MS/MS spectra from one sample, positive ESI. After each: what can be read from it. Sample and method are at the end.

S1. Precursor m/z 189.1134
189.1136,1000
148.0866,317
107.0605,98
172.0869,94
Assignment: Ion formula C10H13N4+; adduct and structure open. Confidence 0.99. Observed at 540 s.
Fragment ions: 107.0605 C6H7N2+ | 148.0866 C8H10N3+ | 172.0869 C10H10N3+ | 189.1136 C10H13N4+ (precursor)

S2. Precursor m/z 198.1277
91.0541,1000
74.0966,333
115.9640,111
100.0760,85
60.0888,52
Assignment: Ion formula C14H16N+; adduct and structure open. Likely class: Benzene and substituted derivatives. Confidence 1.00. Observed at 545 s.
Fragment ions: 91.0541 C7H7+

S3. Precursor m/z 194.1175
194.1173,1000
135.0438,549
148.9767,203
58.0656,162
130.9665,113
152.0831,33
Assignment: C11H16NO2+; most likely C11H15NO2 as [M+H]+. No structure assigned. Confidence 0.91. Observed at 547 s.
Fragment ions: 58.0656 C3H8N+ | 135.0438 C8H7O2+ | 194.1173 C11H16NO2+ (precursor)
Candidates for C11H15NO2 [M+H]+, with the chance of each: 1,3-Benzodioxolylbutanamine, CCC(N)Cc1ccc2c(c1)OCO2: 9% | CNC(C)Cc1cccc(C(=O)O)c1 (in silico): 7% | other: 84%

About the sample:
MS platform: Q Exactive
Preparation in this study: Stool extracted with ethanol-water (9:1); reverse-phase C18 LC-MS/MS on a Q Exactive, positive electrospray mode, 5 uL injection.
Sample: method: C18 reverse phase, positive mode, Q Exactive; extract: methanol-water (1:1); run type: standard; material: six sulfonamide standard mix
Dataset: ONR Primary - Stool
Accession: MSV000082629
